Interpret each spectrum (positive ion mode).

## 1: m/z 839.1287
277.034 999 C13H9O7+
303.013 880
839.127 545 precursor
393.081 236 C18H17O10+
319.008 136
519.112 87 C24H23O13+
235.023 86 C11H7O6+
375.070 72 C18H15O9+
291.013 72 C13H7O8+
275.018 62 C13H7O7+
219.028 61 C11H7O5+
263.018 52 C12H7O7+
445.038 45 C20H13O12+
127.039 43
Annotation: Ion C38H31O22+, likely [M+H]+ of C38H30O22; structure open. Retention time: 5.4 min.

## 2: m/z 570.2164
91.055 999 C7H7+
133.049 182 C5H9O4+
151.039 159 C8H7O3+
115.039 147 C5H7O3+
259.096 110 C15H15O4+
87.044 54 C4H7O2+
241.085 52 C15H13O3+
97.029 51 C5H5O2+
85.029 37
Annotation: Ion C26H36NO13+, likely [M+NH4]+ of C26H32O13; structure open. Retention time: 5.4 min.

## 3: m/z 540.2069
91.055 999 C7H7+
133.049 192 C5H9O4+
85.029 184 C4H5O2+
145.049 154 C6H9O4+
73.029 151 C3H5O2+
97.029 143 C5H5O2+
115.039 116 C5H7O3+
127.039 84
107.049 80 C7H7O+
229.086 76 C14H13O3+
163.060 40
241.070 32
Annotation: Ion C25H34NO12+, likely [M+NH4]+ of C25H30O12; structure open. Retention time: 5.4 min.

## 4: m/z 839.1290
277.034 999 C13H9O7+
303.013 951
839.128 523 precursor
393.081 278 C18H17O10+
319.008 150
519.112 106 C24H23O13+
235.023 98 C11H7O6+
291.013 79 C13H7O8+
375.070 77 C18H15O9+
219.029 73 C11H7O5+
275.017 57 C13H7O7+
263.018 48 C12H7O7+
321.024 45 C14H9O9+
273.002 44
Annotation: Ion C38H31O22+, likely [M+H]+ of C38H30O22; structure open. Retention time: 5.4 min.

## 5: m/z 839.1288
277.034 999 C13H9O7+
303.013 948
839.128 469 precursor
393.081 291 C18H17O10+
319.008 155
519.112 112 C24H23O13+
235.023 90 C11H7O6+
375.069 79 C18H15O9+
291.014 63 C13H7O8+
219.029 61 C11H7O5+
275.018 55 C13H7O7+
263.018 47 C12H7O7+
273.003 47
127.039 42
Annotation: Ion C38H31O22+, likely [M+H]+ of C38H30O22; structure open. Retention time: 5.4 min.

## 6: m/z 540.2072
91.055 999 C7H7+
107.049 243 C7H7O+
115.039 177 C5H7O3+
97.029 151 C5H5O2+
73.029 145 C3H5O2+
85.029 107 C4H5O2+
145.049 82 C6H9O4+
133.049 76 C5H9O4+
127.039 60
229.086 52 C14H13O3+
57.034 39
69.034 37
Annotation: Ion C25H34NO12+, likely [M+NH4]+ of C25H30O12; structure open. Retention time: 5.4 min.

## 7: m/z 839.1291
303.013 999
277.034 987 C13H9O7+
839.126 497 precursor
393.081 281 C18H17O10+
319.008 152
375.071 97 C18H15O9+
291.013 91 C13H7O8+
235.023 87 C11H7O6+
519.113 79 C24H23O13+
219.029 69 C11H7O5+
275.018 64 C13H7O7+
263.019 58 C12H7O7+
273.002 44
127.039 41
Annotation: Ion C38H31O22+, likely [M+H]+ of C38H30O22; structure open. Class: Tannins. Retention time: 5.4 min.

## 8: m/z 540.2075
91.055 999 C7H7+
107.049 229 C7H7O+
115.039 161 C5H7O3+
97.029 156 C5H5O2+
85.029 155 C4H5O2+
133.049 149 C5H9O4+
73.029 132 C3H5O2+
145.049 111 C6H9O4+
127.039 75
229.086 57 C14H13O3+
57.034 36
69.034 33
Annotation: Ion C25H34NO12+, likely [M+NH4]+ of C25H30O12; structure open. Retention time: 5.4 min.

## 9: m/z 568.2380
91.055 999 C7H7+
133.050 231 C5H9O4+
97.028 157 C5H5O2+
73.029 143 C3H5O2+
145.050 139 C6H9O4+
85.029 134 C4H5O2+
115.039 133 C5H7O3+
229.084 116
57.034 57 C3H5O+
127.039 49
153.018 43 C7H5O4+
69.034 32
Annotation: Ion C27H38NO12+, likely [M+NH4]+ of C27H34O12; structure open. Retention time: 5.4 min.

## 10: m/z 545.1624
545.162 999 precursor
317.084 237 C11H18NaO9+
251.067 20 C14H12NaO3+
413.120 14 C20H22NaO8+
487.942 9
467.516 8
Annotation: Ion C25H30NaO12+, likely [M+Na]+ of C25H30O12; structure open. Retention time: 5.4 min.

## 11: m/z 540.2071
91.055 999 C7H7+
133.049 164 C5H9O4+
115.039 149 C5H7O3+
107.049 149 C7H7O+
97.029 144 C5H5O2+
145.049 141 C6H9O4+
85.029 133 C4H5O2+
73.029 117 C3H5O2+
127.039 100
229.085 60 C14H13O3+
69.034 35
Annotation: Ion C25H34NO12+, likely [M+NH4]+ of C25H30O12; structure open. Retention time: 5.5 min.

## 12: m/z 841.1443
277.034 999 C13H9O7+
303.013 883
841.144 629 precursor
221.008 298
321.024 287 C14H9O9+
275.018 171 C13H7O7+
767.074 111 C34H23O21+ loss of C4H10O
277.069 110
153.018 102 C7H5O4+
293.028 90 C13H9O8+
447.053 83 C20H15O12+
339.033 80
247.023 72 C12H7O6+
259.023 66 C13H7O6+
Annotation: Best ion formula, uncertain: C38H33O22+. Retention time: 5.5 min.

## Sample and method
Sample origin: Acer saccharum
MS platform: Orbitrap Fusion
Material: leaf
Setting: botanical garden, adult live plants
Project: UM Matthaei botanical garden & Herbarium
